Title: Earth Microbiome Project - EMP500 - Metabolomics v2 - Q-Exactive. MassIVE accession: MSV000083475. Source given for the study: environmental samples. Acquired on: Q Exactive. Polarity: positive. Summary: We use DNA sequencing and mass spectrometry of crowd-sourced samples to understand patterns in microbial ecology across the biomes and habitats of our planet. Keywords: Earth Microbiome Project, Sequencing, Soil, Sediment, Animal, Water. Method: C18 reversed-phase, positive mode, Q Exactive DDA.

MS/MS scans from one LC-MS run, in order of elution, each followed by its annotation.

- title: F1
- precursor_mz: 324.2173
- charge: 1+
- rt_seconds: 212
324.2170 100 "precursor" / 306.2064 89 "C18H28NO3+ loss of H2O" / 288.1959 27 "C18H26NO2+ loss of 2 H2O" / 278.2108 14 "C17H28NO2+ loss of CH2O2" /
260.2017 9 "C17H26NO+ loss of CH2O2 + H2O" / 250.1799 32 "C15H24NO2+ loss of C3H6O2" / 232.1690 14 "C15H22NO+ loss of C3H8O3" / 164.1071 29 "C10H14NO+ loss of C8H16O3" /
109.0650 8 "C7H9O+" / 84.0809 9 "C5H10N+"
//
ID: Composition C18H30NO4+; not identified further.

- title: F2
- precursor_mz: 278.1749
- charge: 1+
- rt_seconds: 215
278.1752 15 "precursor" / 232.1697 100 "C15H22NO+ loss of CH2O2" / 214.1590 9 "C15H20N+ loss of CH2O2 + H2O" / 120.0808 14 "C8H10N+ loss of C8H14O3"
//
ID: Likely formula C16H23NO3 ([M+H]+, ion C16H24NO3+).
Possible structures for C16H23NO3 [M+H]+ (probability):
0.18 CCCCCC(=O)CNC(Cc1ccccc1)C(=O)O (in silico)
0.82 not listed

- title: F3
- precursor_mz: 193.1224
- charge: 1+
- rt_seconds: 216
193.1223 73 "precursor" / 175.1118 61 "C12H15O+ loss of H2O" / 157.1013 25 "C12H13+ loss of 2 H2O" / 147.1168 41 /
133.1012 100 / 131.0855 18 / 119.0855 18 "C9H11+ loss of C3H6O2" / 105.0699 19 "C8H9+ loss of C4H8O2" /
91.0543 24 "C7H7+ loss of C5H10O2" / 81.0338 13 "C5H5O+ loss of C7H12O"
//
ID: Composition C12H17O2+; not identified further.

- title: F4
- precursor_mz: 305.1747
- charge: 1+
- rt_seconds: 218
305.1742 100 "precursor" / 287.1641 40 "C18H23O3+ loss of H2O" / 161.0960 21 "C11H13O+ loss of C7H12O3" / 135.0806 29 "C9H11O+ loss of C9H14O3" /
109.0651 25 "C7H9O+ loss of C11H16O3" / 97.0650 23 "C6H9O+" / 95.0856 23 "C7H11+" / 93.0698 21 "C7H9+" /
81.0700 34 "C6H9+" / 79.0546 29 "C6H7+"
//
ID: Composition C18H25O4+; not identified further.

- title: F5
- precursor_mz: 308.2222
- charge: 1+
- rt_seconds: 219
308.2222 100 "precursor" / 290.2108 46 "C18H28NO2+ loss of H2O" / 290.1797 9 / 152.1068 11 "C9H14NO+ loss of C9H16O2" /
131.0849 7 / 105.0699 6 "C8H9+" / 95.0858 7 "C7H11+" / 84.0807 6 "C5H10N+" /
81.0701 11 "C6H9+" / 67.0547 6 "C5H7+"
//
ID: Composition C18H30NO3+; not identified further.

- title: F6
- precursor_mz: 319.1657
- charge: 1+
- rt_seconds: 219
301.2128 25 / 273.1602 30 "C16H21N2O2+ loss of CH2O2" / 194.0813 73 "C10H12NO3+ loss of C7H11NO" / 166.0862 97 "C9H12NO2+ loss of C8H11NO2" /
148.0757 100 "C9H10NO+ loss of C8H13NO3" / 119.0855 23 "C9H11+" / 107.0855 22 "C8H11+" / 93.0700 29 "C7H9+" /
81.0701 31 "C6H9+" / 67.0546 23 "C5H7+"
//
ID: Best ion formula, uncertain: C17H23N2O4+.

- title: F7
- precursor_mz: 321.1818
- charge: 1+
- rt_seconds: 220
303.1703 23 "C17H23N2O3+ loss of H2O" / 275.1753 30 "C16H23N2O2+ loss of CH2O2" / 196.0969 25 "C10H14NO3+ loss of C7H11NO" / 178.0862 53 "C10H12NO2+ loss of C7H13NO2" /
168.1019 100 "C9H14NO2+ loss of C8H11NO2" / 150.0913 78 "C9H12NO+ loss of C8H13NO3" / 136.0757 18 "C8H10NO+ loss of C9H15NO3" / 126.0914 48 "C7H12NO+ loss of C10H13NO3" /
108.0807 60 "C7H10N+" / 83.0857 25 "C6H11+"
//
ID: Likely formula C17H24N2O4 ([M+H]+, ion C17H25N2O4+).

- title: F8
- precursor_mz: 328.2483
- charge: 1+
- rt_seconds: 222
328.2484 100 "precursor" / 310.2390 45 "C18H32NO3+ loss of H2O" / 270.2063 54 "C15H28NO3+ loss of C3H6O" / 252.1959 57 "C15H26NO2+ loss of C3H8O2" /
147.1171 39 / 142.1226 93 "C8H16NO+ loss of C10H18O3" / 86.0965 30 "C5H12N+" / 81.0701 48 "C6H9+" /
72.0811 67 "C4H10N+" / 67.0546 32 "C5H7+"
//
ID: Composition C18H34NO4+; not identified further.

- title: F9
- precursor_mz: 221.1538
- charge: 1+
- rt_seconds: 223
221.1535 100 "precursor" / 203.1434 44 "C14H19O+ loss of H2O" / 185.1323 28 "C14H17+ loss of 2 H2O" / 161.1325 52 "C12H17+ loss of C2H4O2" /
145.1014 32 / 121.1013 38 / 119.0855 45 "C9H11+ loss of C5H10O2" / 107.0857 30 "C8H11+ loss of C6H10O2" /
93.0699 48 "C7H9+ loss of C7H12O2" / 91.0542 27 "C7H7+ loss of C7H14O2"
//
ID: Composition C14H21O2+; not identified further.

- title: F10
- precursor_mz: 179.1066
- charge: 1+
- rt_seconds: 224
179.1066 100 "precursor" / 161.0961 22 "C11H13O+ loss of H2O" / 137.0961 48 "C9H13O+ loss of C2H2O" / 135.0804 20 "C9H11O+ loss of C2H4O" /
133.1011 26 / 119.0855 31 "C9H11+ loss of C2H4O2" / 105.0699 17 "C8H9+ loss of C3H6O2" / 95.0491 37 "C6H7O+ loss of C5H8O" /
91.0543 19 "C7H7+ loss of C4H8O2" / 81.0336 25 "C5H5O+ loss of C6H10O"
//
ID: Composition C11H15O2+; not identified further.

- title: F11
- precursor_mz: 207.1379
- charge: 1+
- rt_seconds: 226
207.1379 100 "precursor" / 189.1275 23 "C13H17O+ loss of H2O" / 161.1325 13 "C12H17+ loss of CH2O2" / 149.0962 18 "C10H13O+ loss of C3H6O" /
147.1168 27 / 147.0804 14 "C10H11O+ loss of C3H8O" / 119.0856 20 "C9H11+ loss of C4H8O2" / 109.0649 13 "C7H9O+ loss of C6H10O" /
105.0700 14 "C8H9+ loss of C5H10O2" / 93.0700 15 "C7H9+ loss of C6H10O2"
//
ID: Likely formula C13H18O2 ([M+H]+, ion C13H19O2+).
Possible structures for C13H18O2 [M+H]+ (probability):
0.05 CC1=CCC2(O1)C(C)=CC(=O)CC2(C)C
0.05 4-Oxo-b-ionone, CC(=O)C=CC1=C(C)C(=O)CCC1(C)C
0.05 3,5,5-trimethyl-4-[(E)-3-oxobut-1-enyl]cyclohex-2-en-1-one, CC(=O)C=CC1C(C)=CC(=O)CC1(C)C
0.03 C=C1C=CCC(C)(C)C1(O)C=CC(C)=O
0.82 not listed

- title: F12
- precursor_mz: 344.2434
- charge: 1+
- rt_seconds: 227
344.2433 70 "precursor" / 291.1957 61 "C18H27O3+ loss of 2 H2O + NH3" / 272.1845 72 / 254.1749 35 "C14H24NO3+ loss of C4H10O2" /
236.1643 38 / 130.0863 100 "C6H12NO2+" / 100.0757 100 "C5H10NO+" / 99.0441 37 "C5H7O2+" /
81.0700 55 "C6H9+" / 60.0448 66 "C2H6NO+"
//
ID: Composition C18H34NO5+; not identified further.

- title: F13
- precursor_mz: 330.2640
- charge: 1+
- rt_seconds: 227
330.2643 67 "precursor" / 294.2429 92 "C18H32NO2+ loss of 2 H2O" / 284.2576 90 "C17H34NO2+ loss of CH2O2" / 158.1176 61 "C8H16NO2+ loss of C10H20O2" /
95.0854 60 "C7H11+" / 93.0700 65 "C7H9+" / 81.0700 86 "C6H9+" / 69.0701 63 "C5H9+" /
60.0448 100 "C2H6NO+" / 57.0704 68 "C4H9+"
//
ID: Composition C18H36NO4+; not identified further.

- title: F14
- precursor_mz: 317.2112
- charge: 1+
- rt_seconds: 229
317.2117 100 "precursor" / 299.2005 44 "C20H27O2+ loss of H2O" / 147.0806 34 "C10H11O+ loss of C10H18O2" / 145.1014 26 /
109.0649 25 "C7H9O+" / 105.0700 27 "C8H9+" / 93.0700 31 "C7H9+" / 91.0543 25 "C7H7+" /
81.0701 25 "C6H9+" / 67.0546 25 "C5H7+"
//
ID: Composition C20H29O3+; not identified further.

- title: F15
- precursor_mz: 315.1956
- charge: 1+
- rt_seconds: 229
315.1949 100 "precursor" / 297.1850 35 "C20H25O2+ loss of H2O" / 269.1290 21 / 255.1138 17 /
227.1183 32 / 199.1107 18 / 131.0854 20 / 109.0649 20 "C7H9O+" /
93.0698 17 "C7H9+" / 81.0701 27 "C6H9+"
//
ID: Composition C20H27O3+; not identified further.
Possible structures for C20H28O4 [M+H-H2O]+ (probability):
0.23 PGB3 (LMFA03010141), CCC=CCC(O)C=CC1=C(CC=CCCCC(=O)O)C(=O)CC1
0.04 Delta(12)-prostaglandin J3, CCC=CCC(O)CC=C1C(=O)C=CC1CC=CCCCC(=O)O
0.73 not listed

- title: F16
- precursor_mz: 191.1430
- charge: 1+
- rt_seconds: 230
191.1430 100 "precursor" / 173.1326 36 "C13H17+ loss of H2O" / 173.0964 13 / 149.0962 13 "C10H13O+ loss of C3H6" /
145.1012 23 / 135.0804 47 "C9H11O+ loss of C4H8" / 133.1011 16 / 131.0856 43 /
109.1012 33 "C8H13+ loss of C5H6O" / 107.0857 15 "C8H11+ loss of C5H8O"
//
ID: Composition C13H19O+; not identified further.
Possible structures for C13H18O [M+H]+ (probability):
0.23 4-(2,6,6-trimethylcyclohex-2-en-1-ylidene)but-3-en-2-one, CC(=O)C=C=C1C(C)=CCCC1(C)C
0.08 4-(6,6-dimethyl-2-bicyclo[3.1.1]hept-2-enyl)but-3-en-2-one, CC(=O)C=CC1=CCC2CC1C2(C)C
0.69 not listed

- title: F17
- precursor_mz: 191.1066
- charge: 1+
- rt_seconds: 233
191.1066 100 "precursor" / 173.1324 15 / 173.0961 32 "C12H13O+ loss of H2O" / 163.1117 48 "C11H15O+ loss of CO" /
155.0854 13 "C12H11+ loss of 2 H2O" / 145.1012 36 / 131.0856 38 / 117.0699 12 "C9H9+ loss of C3H6O2" /
107.0491 20 "C7H7O+ loss of C5H8O" / 91.0542 14 "C7H7+ loss of C5H8O2"
//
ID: Composition C12H15O2+; not identified further.
Possible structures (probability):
0.09 CCC=Cc1oc(O)c2c1CCC=C2 as [M+H]+
0.05 O=C1CC2CCC(=O)C2CC=CCCO1 as [M+H-H2O]+
0.04 O=C(O)CCCCCCC1=CC=CC1=O as [M+H-H2O]+ (in silico)
0.82 not listed

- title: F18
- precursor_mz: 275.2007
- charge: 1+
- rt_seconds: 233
275.2004 100 "precursor" / 147.1170 18 / 145.1012 14 / 133.1011 20 /
131.0855 15 / 119.0856 28 "C9H11+ loss of C9H16O2" / 105.0698 24 "C8H9+ loss of C10H18O2" / 93.0701 14 "C7H9+ loss of C11H18O2" /
91.0542 17 "C7H7+ loss of C11H20O2" / 81.0701 16 "C6H9+ loss of C12H18O2"
//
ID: Composition C18H27O2+; not identified further. Class: Fatty Acyls.

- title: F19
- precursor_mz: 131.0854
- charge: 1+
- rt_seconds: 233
131.0855 100 / 129.0699 7 / 125.9608 2 / 116.0621 7 "C9H8+•" /
113.9638 2 / 103.0543 4 "C8H7+ loss of C2H4" / 91.0542 30 "C7H7+ loss of C3H4" / 87.0042 2 /
86.0966 3 / 72.0810 3
//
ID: Composition C10H11+; not identified further.

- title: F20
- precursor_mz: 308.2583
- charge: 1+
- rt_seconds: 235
308.2579 100 "precursor" / 290.2474 13 "C19H32NO+ loss of H2O" / 112.0757 11 "C6H10NO+ loss of C13H24O" / 107.0855 10 "C8H11+" /
97.1012 11 "C7H13+" / 94.0651 11 "C6H8N+" / 93.0699 13 "C7H9+" / 82.0653 35 "C5H8N+" /
81.0701 11 "C6H9+" / 60.0449 11 "C2H6NO+"
//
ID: Composition C19H34NO2+; not identified further.

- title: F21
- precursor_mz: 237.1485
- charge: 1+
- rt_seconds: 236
237.1476 100 "precursor" / 219.1378 14 "C14H19O2+ loss of H2O" / 173.1327 12 "C13H17+ loss of CH2O2 + H2O" / 159.1169 24 /
131.0855 13 / 121.0649 13 "C8H9O+ loss of C6H12O2" / 109.0649 13 "C7H9O+ loss of C7H12O2" / 95.0855 16 "C7H11+ loss of C7H10O3" /
93.0700 13 "C7H9+ loss of C7H12O3" / 81.0701 16 "C6H9+ loss of C8H12O3"
//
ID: Composition C14H21O3+; not identified further.

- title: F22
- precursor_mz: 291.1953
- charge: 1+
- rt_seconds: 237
291.1954 100 "precursor" / 273.1846 49 "C18H25O2+ loss of H2O" / 135.0805 22 "C9H11O+ loss of C9H16O2" / 131.0856 21 /
119.0855 21 "C9H11+ loss of C9H16O3" / 109.0649 29 "C7H9O+ loss of C11H18O2" / 107.0855 21 "C8H11+ loss of C10H16O3" / 95.0856 22 "C7H11+ loss of C11H16O3" /
93.0700 25 "C7H9+ loss of C11H18O3" / 81.0701 30 "C6H9+"
//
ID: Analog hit: FA 18:2;O3 | [M+H-2H2O]+ | delta -2.0157 | -H2. Ion formula C18H27O3+. The formula is firmer than the structure.

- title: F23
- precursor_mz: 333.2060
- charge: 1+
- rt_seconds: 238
333.2043 100 "precursor" / 315.1958 45 "C20H27O3+ loss of H2O" / 161.0961 22 "C11H13O+ loss of C9H16O3" / 131.0857 21 /
109.0648 33 "C7H9O+" / 105.0697 20 "C8H9+" / 95.0855 24 "C7H11+" / 93.0699 26 "C7H9+" /
91.0543 19 "C7H7+" / 81.0701 35 "C6H9+"
//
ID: Composition C20H29O4+; not identified further.

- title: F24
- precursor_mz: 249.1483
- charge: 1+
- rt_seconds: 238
249.1482 100 "precursor" / 121.1012 59 / 119.0856 43 "C9H11+ loss of C6H10O3" / 107.0856 47 "C8H11+ loss of C7H10O3" /
107.0493 38 "C7H7O+ loss of C8H14O2" / 95.0856 35 "C7H11+ loss of C8H10O3" / 93.0699 73 "C7H9+ loss of C8H12O3" / 91.0543 33 "C7H7+ loss of C8H14O3" /
81.0700 40 "C6H9+ loss of C9H12O3" / 79.0545 46 "C6H7+ loss of C9H14O3"
//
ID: Composition C15H21O3+; not identified further.

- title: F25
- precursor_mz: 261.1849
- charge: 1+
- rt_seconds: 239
261.1851 100 "precursor" / 147.1168 39 / 145.1013 40 / 133.1012 49 /
131.0856 38 / 119.0856 63 "C9H11+ loss of C8H14O2" / 105.0700 62 "C8H9+ loss of C9H16O2" / 93.0700 34 "C7H9+ loss of C10H16O2" /
91.0543 44 "C7H7+ loss of C10H18O2" / 81.0701 33 "C6H9+ loss of C11H16O2"
//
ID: Composition C17H25O2+; not identified further.

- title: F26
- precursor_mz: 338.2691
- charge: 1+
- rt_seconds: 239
338.2697 100 "precursor" / 320.2249 7 / 306.2061 22 / 288.1959 7 /
242.2114 11 "C14H28NO2+ loss of C6H8O" / 200.1647 9 "C11H22NO2+ loss of C9H14O" / 140.1434 18 "C9H18N+ loss of C11H18O3" / 98.0965 66 "C6H12N+" /
84.0809 5 "C5H10N+" / 81.0701 8 "C6H9+"
//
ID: Composition C20H36NO3+; not identified further.
Possible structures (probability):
0.06 CCC1(C)CC2(OC3C4CCCCC4C3O2)C(C)C(C)(CC)N1O as [M+H]+
0.05 CC1(C(=O)O)CCCC2(C)C3CCC4CC3(CCC12)CC4CO as [M+NH4]+
0.89 not listed

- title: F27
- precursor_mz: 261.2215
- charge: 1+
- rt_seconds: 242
261.2214 100 "precursor" / 161.1327 29 "C12H17+ loss of C6H12O" / 147.1169 36 / 145.1013 32 /
133.1012 40 / 119.0856 47 "C9H11+ loss of C9H18O" / 107.0856 30 "C8H11+ loss of C10H18O" / 105.0700 41 "C8H9+ loss of C10H20O" /
93.0700 30 "C7H9+ loss of C11H20O" / 91.0543 36 "C7H7+ loss of C11H22O"
//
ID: Composition C18H29O+; not identified further.

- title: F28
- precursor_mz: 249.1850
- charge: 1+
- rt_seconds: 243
249.1851 100 "precursor" / 231.1382 31 / 133.1012 32 / 121.1012 71 /
119.0857 31 "C9H11+ loss of C7H14O2" / 107.0856 68 "C8H11+ loss of C8H14O2" / 95.0492 55 "C6H7O+ loss of C10H18O" / 93.0700 77 "C7H9+ loss of C9H16O2" /
81.0701 41 "C6H9+ loss of C10H16O2" / 79.0545 38 "C6H7+ loss of C10H18O2"
//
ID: Composition C16H25O2+; not identified further.

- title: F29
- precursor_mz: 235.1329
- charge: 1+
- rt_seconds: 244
235.1315 16 "precursor" / 171.1168 16 "C13H15+ loss of CH2O2 + H2O" / 123.0441 100 "C7H7O2+ loss of C7H12O" / 121.1012 15 /
121.0649 16 "C8H9O+ loss of C6H10O2" / 119.0856 16 "C9H11+ loss of C5H8O3" / 107.0856 27 "C8H11+ loss of C6H8O3" / 93.0700 25 "C7H9+ loss of C7H10O3" /
81.0701 19 "C6H9+ loss of C8H10O3" / 79.0544 18 "C6H7+ loss of C8H12O3"
//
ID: Composition C14H19O3+; not identified further.

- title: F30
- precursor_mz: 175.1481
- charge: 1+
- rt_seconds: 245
175.1481 100 "precursor" / 147.1168 14 / 133.1012 53 / 119.0856 45 "C9H11+ loss of C4H8" /
107.0856 6 "C8H11+ loss of C5H8" / 105.0699 19 "C8H9+ loss of C5H10" / 95.0855 10 "C7H11+ loss of C6H8" / 91.0543 9 "C7H7+ loss of C6H12" /
81.0701 12 "C6H9+ loss of C7H10" / 69.0702 6 "C5H9+ loss of C8H10"
//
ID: Composition C13H19+; not identified further.
Possible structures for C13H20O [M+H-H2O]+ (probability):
0.12 2,5,5-trimethyl-1,3,6,7-tetrahydronaphthalen-2-ol, CC1(O)CC=C2C(=CCCC2(C)C)C1
0.03 CC1=CC2=CC(O)CC(C)(C)C2CC1 (in silico)
0.85 not listed

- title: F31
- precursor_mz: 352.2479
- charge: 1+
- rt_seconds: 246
352.2497 94 "precursor" / 334.2388 68 "C20H32NO3+ loss of H2O" / 292.2272 100 "C18H30NO2+ loss of C2H4O2" / 275.1996 27 "C18H27O2+ loss of C2H7NO2" /
133.1013 28 / 119.0856 26 "C9H11+" / 109.0650 39 "C7H9O+" / 95.0858 36 "C7H11+" /
93.0699 36 "C7H9+" / 81.0700 51 "C6H9+"
//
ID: Composition C20H34NO4+; not identified further.

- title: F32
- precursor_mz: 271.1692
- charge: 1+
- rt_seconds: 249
271.1694 100 "precursor" / 253.1588 26 "C18H21O+ loss of H2O" / 225.1638 15 "C17H21+ loss of CH2O2" / 211.1481 14 "C16H19+ loss of C2H4O2" /
183.1172 16 "C14H15+ loss of C4H8O2" / 173.0962 15 "C12H13O+ loss of C6H10O" / 169.1013 19 "C13H13+ loss of C5H10O2" / 157.1013 19 "C12H13+ loss of C6H10O2" /
145.1014 15 / 143.0855 16 "C11H11+ loss of C7H12O2"
//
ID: Composition C18H23O2+; not identified further.

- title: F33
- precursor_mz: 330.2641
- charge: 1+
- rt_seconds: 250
330.2638 9 "precursor" / 312.2533 6 "C18H34NO3+ loss of H2O" / 295.2268 17 "C18H31O3+ loss of H2O + NH3" / 202.1438 14 "C10H20NO3+ loss of C8H16O" /
184.1333 29 "C10H18NO2+ loss of C8H18O2" / 166.1227 8 "C10H16NO+ loss of C8H20O3" / 144.1384 100 "C8H18NO+ loss of C10H18O3" / 109.1012 8 "C8H13+" /
88.0758 25 "C4H10NO+" / 71.0495 6 "C4H7O+"
//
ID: Best ion formula, uncertain: C18H36NO4+.

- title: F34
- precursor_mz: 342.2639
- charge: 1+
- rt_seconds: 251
306.2431 38 "C19H32NO2+ loss of 2 H2O" / 193.1588 100 "C13H21O+ loss of C6H15NO3" / 145.1013 55 / 127.1118 44 "C8H15O+" /
109.0650 32 "C7H9O+" / 105.0699 31 "C8H9+" / 95.0856 33 "C7H11+" / 82.0654 37 "C5H8N+" /
81.0701 34 "C6H9+" / 57.0704 67 "C4H9+"
//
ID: Composition C19H36NO4+; not identified further.

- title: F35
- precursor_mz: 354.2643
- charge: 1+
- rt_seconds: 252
354.2651 49 "precursor" / 336.2535 19 "C20H34NO3+ loss of H2O" / 294.2427 100 "C18H32NO2+ loss of C2H4O2" / 277.2159 20 "C18H29O2+ loss of C2H7NO2" /
276.2321 28 "C18H30NO+ loss of C2H6O3" / 168.1383 16 "C10H18NO+ loss of C10H18O3" / 95.0855 14 "C7H11+" / 93.0699 19 "C7H9+" /
81.0701 21 "C6H9+" / 58.0656 21 "C3H8N+"
//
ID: Composition C20H36NO4+; not identified further.

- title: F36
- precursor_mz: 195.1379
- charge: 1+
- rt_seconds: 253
195.1381 37 "precursor" / 177.1275 35 "C12H17O+ loss of H2O" / 159.1169 37 / 149.1326 35 "C11H17+ loss of CH2O2" /
135.1168 83 / 107.0856 27 "C8H11+ loss of C4H8O2" / 95.0856 63 "C7H11+ loss of C5H8O2" / 93.0699 63 "C7H9+ loss of C5H10O2" /
81.0701 100 "C6H9+ loss of C6H10O2" / 67.0546 56 "C5H7+ loss of C7H12O2"
//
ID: Composition C12H19O2+; not identified further.

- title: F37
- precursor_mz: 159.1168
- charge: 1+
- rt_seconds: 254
159.1169 100 / 144.0934 3 / 131.0855 40 / 129.0697 2 "C10H9+ loss of C2H6" /
117.0699 32 "C9H9+ loss of C3H6" / 105.0699 7 "C8H9+ loss of C4H6" / 91.0543 8 "C7H7+ loss of C5H8" / 81.0701 3 "C6H9+ loss of C6H6" /
79.0545 3 "C6H7+ loss of C6H8" / 67.0546 2 "C5H7+ loss of C7H8"
//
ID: Composition C12H15+; not identified further.

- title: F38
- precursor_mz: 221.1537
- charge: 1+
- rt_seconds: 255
221.1534 100 "precursor" / 203.1431 40 "C14H19O+ loss of H2O" / 185.1326 34 "C14H17+ loss of 2 H2O" / 161.1325 48 "C12H17+ loss of C2H4O2" /
121.1012 44 / 119.0856 57 "C9H11+ loss of C5H10O2" / 107.0855 39 "C8H11+ loss of C6H10O2" / 93.0699 71 "C7H9+ loss of C7H12O2" /
81.0700 31 "C6H9+ loss of C8H12O2" / 79.0544 37 "C6H7+ loss of C8H14O2"
//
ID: Composition C14H21O2+; not identified further.
